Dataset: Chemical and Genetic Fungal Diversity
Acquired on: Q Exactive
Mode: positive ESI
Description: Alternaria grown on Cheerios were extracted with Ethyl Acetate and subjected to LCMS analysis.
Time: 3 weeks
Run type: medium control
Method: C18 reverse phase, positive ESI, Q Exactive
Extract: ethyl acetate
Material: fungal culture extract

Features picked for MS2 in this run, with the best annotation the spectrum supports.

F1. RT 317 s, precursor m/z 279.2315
{95.0854 | 100 [C7H11+ (loss of C11H20O2)]; 81.0698 | 96 [C6H9+ (loss of C12H22O2)]; 279.2314 | 74 [C18H31O2+ (precursor)]; 67.0543 | 70 [C5H7+]; 109.1011 | 66 [C8H13+ (loss of C10H18O2)]; 123.1166 | 43 [C9H15+ (loss of C9H16O2)]; 137.1323 | 19 [C10H17+ (loss of C8H14O2)]; 149.0230 | 16; 121.1010 | 15 [C9H13+ (loss of C9H18O2)]; 107.0854 | 14 [C8H11+ (loss of C10H20O2)]; 93.0698 | 14 [C7H9+ (loss of C11H22O2)]; 135.1166 | 12 [C10H15+ (loss of C8H16O2)]; 69.0699 | 12 [C5H9+]; 261.2216 | 10 [C18H29O+ (loss of H2O)]; 83.0854 | 10 [C6H11+ (loss of C12H20O2)]; 173.1323 | 9; 219.0567 | 9; 147.1166 | 9 [C11H15+ (loss of C7H16O2)]; 243.2101 | 8 [C18H27+ (loss of 2 H2O)]; 97.1010 | 8 [C7H13+ (loss of C11H18O2)]; 165.1272 | 7 [C11H17O+ (loss of C7H14O)]; 133.1010 | 7 [C10H13+ (loss of C8H18O2)]; 149.1323 | 7 [C11H17+ (loss of C7H14O2)]; 71.0855 | 7 [C5H11+]; 261.1949 | 7; 119.0854 | 7 [C9H11+ (loss of C9H20O2)]; 151.1478 | 7 [C11H19+ (loss of C7H12O2)]; 79.0541 | 6 [C6H7+]; 55.0545 | 6 [C4H7+]; 99.0804 | 6 [C6H11O+ (loss of C12H20O)]; 159.1167 | 6; 145.1011 | 6 [C11H13+ (loss of C7H18O2)]; 57.0701 | 6 [C4H9+]; 131.0855 | 5 [C10H11+ (loss of C8H20O2)]; 163.1114 | 5 [C11H15O+ (loss of C7H16O)]; 163.1479 | 5 [C12H19+ (loss of C6H12O2)]}
Which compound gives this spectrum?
Ion formula C18H31O2+; adduct and structure open. Class: Fatty Acyls. (p = 1.00)

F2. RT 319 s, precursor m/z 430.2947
{214.1070 | 100 [C10H16NO4+]; 412.2842 | 82 [C26H38NO3+ (loss of H2O)]; 170.1172 | 30 [C9H16NO2+]; 163.0723 | 25; 182.1173 | 24 [C10H16NO2+]; 269.1895 | 22; 177.0881 | 21; 394.2737 | 16 [C26H36NO2+ (loss of 2 H2O)]; 430.2966 | 16 [C26H40NO4+ (precursor)]; 413.2883 | 15; 161.1322 | 13 [C12H17+]; 340.2263 | 12 [C22H30NO2+ (loss of C4H10O2)]; 358.2364 | 10 [C22H32NO3+ (loss of C4H8O)]; 207.0986 | 9; 271.2052 | 9; 411.2885 | 9; 216.1230 | 9; 239.1246 | 9; 316.2265 | 8 [C20H30NO2+ (loss of C6H10O2)]; 196.0965 | 7 [C10H14NO3+]; 270.1926 | 7; 209.1144 | 7; 225.1631 | 7 [C17H21+]; 107.0853 | 7 [C8H11+]; 145.1008 | 7 [C11H13+]; 196.1329 | 7 [C11H18NO2+]; 119.0853 | 7 [C9H11+]; 215.1104 | 6; 213.1635 | 6 [C16H21+]; 95.0854 | 6 [C7H11+]; 163.1481 | 6 [C12H19+]; 105.0697 | 6 [C8H9+]; 97.0647 | 5 [C6H9O+]; 171.1166 | 5 [C13H15+]; 109.1010 | 5 [C8H13+]; 355.2160 | 5}
What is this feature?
[M+H]+ of C26H39NO4; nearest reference CCC(C)c1c(O)c(C(=O)C2C3C(C)CC(C)CC3C=CC2C2(C)OC2C)c(O)n1C, or a close isomer.

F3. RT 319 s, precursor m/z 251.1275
{95.0490 | 100 [C6H7O+ (loss of C8H12O3)]; 233.1167 | 23 [C14H17O3+ (loss of H2O)]; 251.1273 | 22 [C14H19O4+ (precursor)]; 67.0542 | 21 [C5H7+ (loss of C9H12O4)]; 183.0651 | 20 [C9H11O4+ (loss of C5H8)]; 165.0544 | 20 [C9H9O3+ (loss of C5H10O)]; 201.0753 | 18; 191.0698 | 17 [C11H11O3+ (loss of C3H8O)]; 137.0596 | 15 [C8H9O2+ (loss of C6H10O2)]; 205.1221 | 14 [C13H17O2+ (loss of CH2O2)]; 177.0907 | 12 [C11H13O2+ (loss of C3H6O2)]; 109.0646 | 10 [C7H9O+ (loss of C7H10O3)]; 139.0751 | 9 [C8H11O2+ (loss of C6H8O2)]; 109.0283 | 9 [C6H5O2+ (loss of C8H14O2)]; 69.0699 | 9 [C5H9+ (loss of C9H10O4)]; 96.0523 | 8; 233.0809 | 8; 95.0855 | 8 [C7H11+ (loss of C7H8O4)]; 181.0492 | 7 [C9H9O4+ (loss of C5H10)]; 205.0856 | 7 [C12H13O3+ (loss of C2H6O)]; 191.1063 | 7 [C12H15O2+ (loss of C2H4O2)]; 111.0803 | 6 [C7H11O+ (loss of C7H8O3)]; 211.1443 | 6; 81.0698 | 6 [C6H9+ (loss of C8H10O4)]; 149.0960 | 5 [C10H13O+ (loss of C4H6O3)]; 187.1114 | 5 [C13H15O+ (loss of CH2O2 + H2O)]; 109.1012 | 5 [C8H13+ (loss of C6H6O4)]; 121.1009 | 5 [C9H13+ (loss of C5H6O4)]; 93.0697 | 4 [C7H9+ (loss of C7H10O4)]; 131.0855 | 4 [C10H11+ (loss of C4H8O4)]; 59.0493 | 4 [C3H7O+ (loss of C11H12O3)]; 159.1163 | 4; 121.0649 | 4; 123.0805 | 4; 107.0853 | 4; 215.1075 | 4}
Which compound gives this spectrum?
Likely formula C14H18O4 ([M+H]+, ion C14H19O4+). (p = 0.97).
Candidates for C14H18O4 [M+H]+, with the chance of each: 15% CC=CC=CC(=O)CCC1(C)OC(O)=C(C)C1=O; 3% CC=CC=CC(=O)C1CC(C)(O)C(O)=C(C)C1=O (in silico); 82% none of these

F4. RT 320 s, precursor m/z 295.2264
{277.2157 | 100 [C18H29O2+ (loss of H2O)]; 81.0698 | 56 [C6H9+]; 295.2267 | 44 [C18H31O3+ (precursor)]; 95.0854 | 44 [C7H11+]; 121.1010 | 39 [C9H13+ (loss of C9H18O3)]; 107.0854 | 39 [C8H11+ (loss of C10H20O3)]; 67.0543 | 38 [C5H7+]; 135.1167 | 37 [C10H15+ (loss of C8H16O3)]; 109.1011 | 35 [C8H13+ (loss of C10H18O3)]; 83.0854 | 33 [C6H11+]; 93.0697 | 31 [C7H9+]; 149.1323 | 27 [C11H17+ (loss of C7H14O3)]; 69.0699 | 25 [C5H9+]; 99.0803 | 21 [C6H11O+ (loss of C12H20O2)]; 123.1167 | 19 [C9H15+ (loss of C9H16O3)]; 79.0541 | 19 [C6H7+]; 147.1166 | 19 [C11H15+ (loss of C7H16O3)]; 259.2051 | 19 [C18H27O+ (loss of 2 H2O)]; 71.0855 | 18 [C5H11+]; 133.1011 | 17 [C10H13+ (loss of C8H18O3)]; 259.0948 | 15; 151.1115 | 15 [C10H15O+ (loss of C8H16O2)]; 97.1011 | 15 [C7H13+ (loss of C11H18O3)]; 119.0853 | 15 [C9H11+ (loss of C9H20O3)]; 125.0959 | 15 [C8H13O+ (loss of C10H18O2)]; 105.0698 | 14 [C8H9+ (loss of C10H22O3)]; 161.1322 | 13 [C12H17+ (loss of C6H14O3)]; 111.0802 | 13 [C7H11O+ (loss of C11H20O2)]; 55.0545 | 12 [C4H7+]; 179.1429 | 12 [C12H19O+ (loss of C6H12O2)]; 165.1271 | 12 [C11H17O+ (loss of C7H14O2)]; 241.0854 | 11; 97.0647 | 11 [C6H9O+ (loss of C12H22O2)]; 91.0541 | 11 [C7H7+]; 145.1008 | 10 [C11H13+ (loss of C7H18O3)]; 278.2193 | 9}
Identity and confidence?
Ion formula C18H31O3+; adduct and structure open. (p = 1.00)

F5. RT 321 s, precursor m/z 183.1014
{183.1013 | 100 [C10H15O3+ (precursor)]; 123.0439 | 14 [C7H7O2+ (loss of C3H8O)]; 111.0439 | 12 [C6H7O2+ (loss of C4H8O)]; 165.0907 | 11 [C10H13O2+ (loss of H2O)]; 139.0751 | 6 [C8H11O2+ (loss of C2H4O)]; 125.0595 | 6 [C7H9O2+ (loss of C3H6O)]; 123.0802 | 4 [C8H11O+ (loss of C2H4O2)]; 55.0545 | 3 [C4H7+ (loss of C6H8O3)]; 167.0700 | 3 [C9H11O3+ (loss of CH4)]; 119.0854 | 3 [C9H11+ (loss of CH2O2 + H2O)]; 137.0959 | 3 [C9H13O+ (loss of CH2O2)]; 95.0854 | 3 [C7H11+ (loss of C3H4O3)]; 93.0698 | 3 [C7H9+ (loss of C3H6O3)]; 95.0490 | 3 [C6H7O+ (loss of C4H8O2)]; 113.9635 | 2; 83.0490 | 2 [C5H7O+ (loss of C5H8O2)]; 67.0542 | 2 [C5H7+ (loss of C5H8O3)]; 147.0803 | 2 [C10H11O+ (loss of 2 H2O)]; 109.1010 | 2 [C8H13+ (loss of C2H2O3)]; 97.0647 | 2 [C6H9O+ (loss of C4H6O2)]; 93.0334 | 2 [C6H5O+ (loss of C4H10O2)]; 81.0697 | 1 [C6H9+ (loss of C4H6O3)]; 142.0494 | 1; 72.0807 | 1; 166.0859 | 1; 91.0541 | 1 [C7H7+ (loss of C3H8O3)]; 141.0545 | 1 [C7H9O3+ (loss of C3H6)]; 131.9739 | 1; 100.0756 | 1; 121.0645 | 1 [C8H9O+ (loss of C2H6O2)]; 73.0647 | 1 [C4H9O+ (loss of C6H6O2)]; 141.9585 | 1; 157.0857 | 1 [C8H13O3+ (loss of C2H2)]; 159.9690 | 1; 124.0468 | 1; 71.0491 | 1 [C4H7O+ (loss of C6H8O2)]}
What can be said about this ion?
Ion formula C10H15O3+; adduct and structure open. (p = 1.00)

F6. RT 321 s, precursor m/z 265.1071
{265.1063 | 100 [C14H17O5+ (precursor)]; 168.0779 | 92 [C9H12O3+•]; 247.0961 | 54 [C14H15O4+ (loss of H2O)]; 139.0388 | 44 [C7H7O3+ (loss of C7H10O2)]; 203.1064 | 42 [C13H15O2+ (loss of CH2O3)]; 95.0490 | 35 [C6H7O+ (loss of C8H10O4)]; 67.0543 | 19 [C5H7+ (loss of C9H10O5)]; 197.0439 | 17 [C9H9O5+ (loss of C5H8)]; 95.0855 | 17 [C7H11+ (loss of C7H6O5)]; 219.1008 | 16 [C13H15O3+ (loss of CH2O2)]; 81.0699 | 16 [C6H9+ (loss of C8H8O5)]; 83.0490 | 14 [C5H7O+ (loss of C9H10O4)]; 137.1071 | 14; 109.1012 | 13 [C8H13+ (loss of C6H4O5)]; 69.0699 | 11 [C5H9+ (loss of C9H8O5)]; 130.0651 | 10; 167.0700 | 10 [C9H11O3+ (loss of C5H6O2)]; 135.1165 | 9 [C10H15+ (loss of C4H2O5)]; 191.1064 | 9 [C12H15O2+ (loss of C2H2O3)]; 247.1682 | 9; 139.0748 | 8 [C8H11O2+ (loss of C6H6O3)]; 121.1008 | 8 [C9H13+ (loss of C5H4O5)]; 179.0335 | 8 [C9H7O4+ (loss of C5H10O)]; 205.0859 | 8 [C12H13O3+ (loss of C2H4O2)]; 93.0698 | 8 [C7H9+ (loss of C7H8O5)]; 137.0594 | 8 [C8H9O2+ (loss of C6H8O3)]; 177.0913 | 8 [C11H13O2+ (loss of C3H4O3)]; 99.0439 | 7 [C5H7O2+ (loss of C9H10O3)]; 153.0544 | 7 [C8H9O3+ (loss of C6H8O2)]; 100.0754 | 7; 191.0706 | 7 [C11H11O3+ (loss of C3H6O2)]; 57.0701 | 7 [C4H9+]; 107.0853 | 7 [C8H11+ (loss of C6H6O5)]; 135.0437 | 7 [C8H7O2+ (loss of C6H10O3)]; 83.0853 | 7 [C6H11+ (loss of C8H6O5)]; 159.0801 | 6 [C11H11O+ (loss of C3H6O4)]}
Which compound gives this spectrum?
Ion formula C14H17O5+; adduct and structure open. (p = 1.00)

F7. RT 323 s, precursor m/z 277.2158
{277.2157 | 100 [C18H29O2+ (precursor)]; 93.0698 | 27 [C7H9+ (loss of C11H20O2)]; 81.0698 | 24 [C6H9+ (loss of C12H20O2)]; 121.1011 | 22 [C9H13+ (loss of C9H16O2)]; 107.0854 | 20 [C8H11+ (loss of C10H18O2)]; 135.1167 | 19 [C10H15+ (loss of C8H14O2)]; 217.1949 | 16 [C16H25+ (loss of C2H4O2)]; 67.0543 | 16 [C5H7+]; 95.0854 | 16 [C7H11+ (loss of C11H18O2)]; 133.1010 | 15 [C10H13+ (loss of C8H16O2)]; 149.1324 | 15 [C11H17+ (loss of C7H12O2)]; 147.1166 | 15 [C11H15+ (loss of C7H14O2)]; 259.2054 | 13 [C18H27O+ (loss of H2O)]; 119.0855 | 12 [C9H11+ (loss of C9H18O2)]; 109.1011 | 11 [C8H13+ (loss of C10H16O2)]; 207.1376 | 11 [C13H19O2+ (loss of C5H10)]; 79.0541 | 10 [C6H7+ (loss of C12H22O2)]; 105.0698 | 10 [C8H9+ (loss of C10H20O2)]; 235.1688 | 10 [C15H23O2+ (loss of C3H6)]; 69.0699 | 9 [C5H9+]; 163.1479 | 9 [C12H19+ (loss of C6H10O2)]; 241.1949 | 9 [C18H25+ (loss of 2 H2O)]; 123.1166 | 9 [C9H15+ (loss of C9H14O2)]; 259.0600 | 8; 161.1324 | 8 [C12H17+ (loss of C6H12O2)]; 231.0651 | 8; 91.0541 | 7 [C7H7+ (loss of C11H22O2)]; 171.1167 | 7; 175.1479 | 7 [C13H19+ (loss of C5H10O2)]; 193.1222 | 7 [C12H17O2+ (loss of C6H12)]; 70.0651 | 6; 83.0854 | 6 [C6H11+ (loss of C12H18O2)]; 221.1532 | 6 [C14H21O2+ (loss of C4H8)]; 175.1116 | 6 [C12H15O+ (loss of C6H14O)]; 131.0854 | 6 [C10H11+ (loss of C8H18O2)]; 55.0545 | 5 [C4H7+]}
Annotation?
Precursor ion composition C18H29O2+; no structure assigned. May be an in-source fragment of F4.

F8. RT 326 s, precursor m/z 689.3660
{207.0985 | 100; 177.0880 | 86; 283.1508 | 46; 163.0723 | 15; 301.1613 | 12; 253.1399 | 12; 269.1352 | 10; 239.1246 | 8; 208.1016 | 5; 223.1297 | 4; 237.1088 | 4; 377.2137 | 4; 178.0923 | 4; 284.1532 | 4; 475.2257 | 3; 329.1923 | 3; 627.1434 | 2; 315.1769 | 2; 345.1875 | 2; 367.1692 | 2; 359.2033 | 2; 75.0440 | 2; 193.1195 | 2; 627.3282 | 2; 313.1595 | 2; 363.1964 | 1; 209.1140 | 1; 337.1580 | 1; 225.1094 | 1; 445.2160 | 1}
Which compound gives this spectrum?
Unassigned.

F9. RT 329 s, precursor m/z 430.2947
{214.1071 | 100 [C10H16NO4+]; 412.2841 | 68 [C26H38NO3+ (loss of H2O)]; 430.2890 | 32; 170.1173 | 29 [C9H16NO2+ from *c1c(O)c(C(C)CC)n(C)c1O]; 182.1173 | 25 [C10H16NO2+]; 133.0647 | 21; 394.2734 | 15 [C26H36NO2+ (loss of 2 H2O)]; 413.2880 | 13; 161.1323 | 12 [C12H17+]; 358.2372 | 11 [C22H32NO3+ from *C1C=CC2CC(C)CC(C)C2C1C(=O)c1c(O)c(C(C)CC)n(C)c1O]; 340.2267 | 10 [C22H30NO2+ (loss of C4H10O2)]; 196.0961 | 7 [C10H14NO3+ from *C(=O)c1c(O)c(C(C)CC)n(C)c1O]; 285.1844 | 7 [C19H25O2+ (loss of C7H15NO2)]; 225.1637 | 6 [C17H21+]; 119.0854 | 6 [C9H11+]; 196.1331 | 6 [C11H18NO2+]; 216.1229 | 6; 163.1479 | 6 [C12H19+]; 215.1109 | 6; 316.2264 | 6 [C20H30NO2+ (loss of C6H10O2)]; 269.1894 | 6; 213.1635 | 6 [C16H21+]; 145.1010 | 5 [C11H13+]; 95.0855 | 5 [C7H11+]; 388.2833 | 5 [C24H38NO3+ (loss of C2H2O)]; 105.0698 | 5 [C8H9+]; 109.1011 | 5 [C8H13+]; 387.2356 | 5; 271.2056 | 5; 384.2881 | 5 [C25H38NO2+ (loss of CH2O2)]; 231.1741 | 4 [C16H23O+ (loss of C10H17NO3)]; 81.0698 | 4 [C6H9+]; 107.0854 | 4 [C8H11+]; 411.2891 | 4; 355.2131 | 4; 243.1744 | 4 [C17H23O+ (loss of C9H17NO3)]}
What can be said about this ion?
Level 2: C26H39NO4 | [M+H]+ | CCC(C)c1c(O)c(C(=O)C2C3C(C)CC(C)CC3C=CC2C2(C)OC2C)c(O)n1C

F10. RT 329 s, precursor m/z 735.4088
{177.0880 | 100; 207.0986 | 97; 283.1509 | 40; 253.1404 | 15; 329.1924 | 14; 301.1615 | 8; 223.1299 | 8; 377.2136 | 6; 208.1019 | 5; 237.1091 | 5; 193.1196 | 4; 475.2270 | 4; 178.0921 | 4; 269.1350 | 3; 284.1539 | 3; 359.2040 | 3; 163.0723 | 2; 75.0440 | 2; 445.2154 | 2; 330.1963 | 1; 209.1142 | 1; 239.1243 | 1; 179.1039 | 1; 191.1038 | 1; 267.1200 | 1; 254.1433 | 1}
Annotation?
No annotation.

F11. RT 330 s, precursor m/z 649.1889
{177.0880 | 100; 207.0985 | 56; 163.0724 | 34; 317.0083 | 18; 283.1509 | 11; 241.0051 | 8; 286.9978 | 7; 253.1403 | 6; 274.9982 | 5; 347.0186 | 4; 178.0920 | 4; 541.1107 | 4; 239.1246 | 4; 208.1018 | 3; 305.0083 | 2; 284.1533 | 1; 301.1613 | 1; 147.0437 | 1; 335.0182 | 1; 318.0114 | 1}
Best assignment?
Unknown.

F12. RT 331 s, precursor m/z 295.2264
{277.2158 | 100 [C18H29O2+ (loss of H2O)]; 81.0698 | 60 [C6H9+]; 95.0854 | 57 [C7H11+]; 99.0803 | 47 [C6H11O+ (loss of C12H20O2)]; 71.0855 | 47 [C5H11+]; 67.0542 | 47 [C5H7+]; 93.0698 | 46 [C7H9+]; 107.0854 | 42 [C8H11+ (loss of C10H20O3)]; 121.1010 | 39 [C9H13+ (loss of C9H18O3)]; 135.1167 | 37 [C10H15+ (loss of C8H16O3)]; 151.1115 | 36 [C10H15O+ (loss of C8H16O2)]; 109.1010 | 35 [C8H13+ (loss of C10H18O3)]; 83.0854 | 32 [C6H11+]; 69.0698 | 30 [C5H9+]; 161.1321 | 26 [C12H17+ (loss of C6H14O3)]; 147.1166 | 24 [C11H15+ (loss of C7H16O3)]; 79.0541 | 24 [C6H7+]; 149.1322 | 23 [C11H17+ (loss of C7H14O3)]; 163.1114 | 22 [C11H15O+ (loss of C7H16O2)]; 133.1009 | 22 [C10H13+ (loss of C8H18O3)]; 133.0646 | 22 [C9H9O+ (loss of C9H22O2)]; 259.2051 | 21 [C18H27O+ (loss of 2 H2O)]; 119.0853 | 21 [C9H11+ (loss of C9H20O3)]; 295.2273 | 20 [C18H31O3+ (precursor)]; 179.1427 | 20 [C12H19O+ (loss of C6H12O2)]; 105.0699 | 18 [C8H9+ (loss of C10H22O3)]; 125.0960 | 17 [C8H13O+ (loss of C10H18O2)]; 276.2035 | 17; 55.0544 | 16 [C4H7+]; 97.1011 | 16 [C7H13+ (loss of C11H18O3)]; 97.0647 | 15 [C6H9O+ (loss of C12H22O2)]; 91.0539 | 15 [C7H7+]; 259.0958 | 15; 145.1008 | 14 [C11H13+ (loss of C7H18O3)]; 241.1945 | 14 [C18H25+ (loss of 3 H2O)]; 57.0701 | 14 [C4H9+]}
What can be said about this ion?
Ion formula C18H31O3+; adduct and structure open. (p = 1.00)

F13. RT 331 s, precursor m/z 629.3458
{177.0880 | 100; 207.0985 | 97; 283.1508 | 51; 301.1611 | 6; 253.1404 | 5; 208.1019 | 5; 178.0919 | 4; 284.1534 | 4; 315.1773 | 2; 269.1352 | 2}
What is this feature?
Not annotated.

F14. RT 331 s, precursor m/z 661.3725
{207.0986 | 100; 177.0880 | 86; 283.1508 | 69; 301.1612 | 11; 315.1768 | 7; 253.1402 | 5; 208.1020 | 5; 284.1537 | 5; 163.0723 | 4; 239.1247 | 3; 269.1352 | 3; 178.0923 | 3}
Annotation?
Unassigned.

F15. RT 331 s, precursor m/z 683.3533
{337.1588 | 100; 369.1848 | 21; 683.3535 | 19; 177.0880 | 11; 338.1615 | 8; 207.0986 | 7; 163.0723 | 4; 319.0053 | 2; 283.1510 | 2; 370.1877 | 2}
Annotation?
Unknown.

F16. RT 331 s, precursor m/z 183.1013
{183.1013 | 100 [C10H15O3+ (precursor)]; 123.0439 | 13 [C7H7O2+ (loss of C3H8O)]; 111.0439 | 12 [C6H7O2+ (loss of C4H8O)]; 165.0908 | 11 [C10H13O2+ (loss of H2O)]; 125.0595 | 6 [C7H9O2+ (loss of C3H6O)]; 139.0752 | 5 [C8H11O2+ (loss of C2H4O)]; 123.0802 | 4 [C8H11O+ (loss of C2H4O2)]; 55.0545 | 3 [C4H7+ (loss of C6H8O3)]; 167.0700 | 3 [C9H11O3+ (loss of CH4)]; 119.0854 | 3 [C9H11+ (loss of CH2O2 + H2O)]; 95.0854 | 3 [C7H11+ (loss of C3H4O3)]; 95.0490 | 3 [C6H7O+ (loss of C4H8O2)]; 83.0490 | 3 [C5H7O+ (loss of C5H8O2)]; 137.0959 | 2 [C9H13O+ (loss of CH2O2)]; 93.0698 | 2 [C7H9+ (loss of C3H6O3)]; 113.9635 | 2; 147.0802 | 2 [C10H11O+ (loss of 2 H2O)]; 109.1011 | 2 [C8H13+ (loss of C2H2O3)]; 67.0542 | 2 [C5H7+ (loss of C5H8O3)]; 93.0334 | 2 [C6H5O+ (loss of C4H10O2)]; 97.0647 | 2 [C6H9O+ (loss of C4H6O2)]; 142.0496 | 1; 81.0698 | 1 [C6H9+ (loss of C4H6O3)]; 72.0808 | 1; 141.0542 | 1 [C7H9O3+ (loss of C3H6)]; 166.0859 | 1; 105.0334 | 1 [C7H5O+ (loss of C3H10O2)]; 79.0541 | 1 [C6H7+ (loss of C4H8O3)]; 142.0863 | 1; 100.0756 | 1; 91.0542 | 1 [C7H7+ (loss of C3H8O3)]; 131.9741 | 1; 159.9688 | 1; 73.0647 | 1 [C4H9O+ (loss of C6H6O2)]; 57.0701 | 1 [C4H9+ (loss of C6H6O3)]; 157.0857 | 1 [C8H13O3+ (loss of C2H2)]}
Best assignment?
Ion formula C10H15O3+; adduct and structure open. (p = 1.00)

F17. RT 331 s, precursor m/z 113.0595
{113.0595 | 100 [C6H9O2+ (precursor)]; 69.0335 | 66 [C4H5O+ (loss of C2H4O)]; 96.0806 | 9; 70.0287 | 6; 70.0651 | 5; 79.0542 | 4; 68.0495 | 4; 69.0699 | 3 [C5H9+ (loss of CO2)]; 67.0543 | 3 [C5H7+ (loss of CH2O2)]; 96.0079 | 3; 95.0491 | 3; 71.0491 | 2; 70.0368 | 2; 53.0024 | 1; 97.0648 | 1; 72.0808 | 1; 86.0598 | 1; 95.0853 | 1; 85.0648 | 1; 56.0498 | 1; 55.0545 | 1; 58.0653 | 1}
Which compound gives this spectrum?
Ion formula C6H9O2+; adduct and structure open. Possibly formed in the source. (p = 1.00)

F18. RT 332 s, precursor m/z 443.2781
{407.2569 | 100 [C27H35O3+ (loss of 2 H2O)]; 443.2780 | 70 [C27H39O5+ (precursor)]; 425.2673 | 54 [C27H37O4+ (loss of H2O)]; 283.1697 | 41 [C19H23O2+ (loss of C8H16O3)]; 311.1999 | 29 [C21H27O2+ (loss of C6H12O3)]; 265.1581 | 27 [C19H21O+ (loss of C8H18O4)]; 85.0647 | 23 [C5H9O+]; 389.2464 | 23 [C27H33O2+ (loss of 3 H2O)]; 113.0594 | 19 [C6H9O2+]; 408.2601 | 19; 177.0882 | 17; 217.1584 | 17 [C15H21O+]; 173.0959 | 16 [C12H13O+]; 95.0490 | 15 [C6H7O+]; 367.2261 | 15 [C24H31O3+ (loss of C3H8O2)]; 81.0698 | 13 [C6H9+]; 67.0543 | 12 [C5H7+]; 121.0648 | 12 [C8H9O+]; 426.2707 | 12; 207.0985 | 12; 95.0854 | 11 [C7H11+]; 109.0647 | 10 [C7H9O+]; 163.0727 | 10; 295.2048 | 10 [C21H27O+ (loss of C6H12O4)]; 123.0802 | 9 [C8H11O+]; 227.1433 | 9 [C16H19O+]; 119.0855 | 8 [C9H11+]; 179.1066 | 8 [C11H15O2+]; 339.1951 | 7 [C22H27O3+ (loss of C5H12O2)]; 97.0647 | 7 [C6H9O+]; 293.1886 | 7; 161.0960 | 7 [C11H13O+]; 107.0854 | 7 [C8H11+]; 145.1010 | 7 [C11H13+]; 213.1267 | 6 [C15H17O+]; 93.0698 | 6 [C7H9+]}
Best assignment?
Ion formula C27H39O5+; adduct and structure open. (p = 1.00)
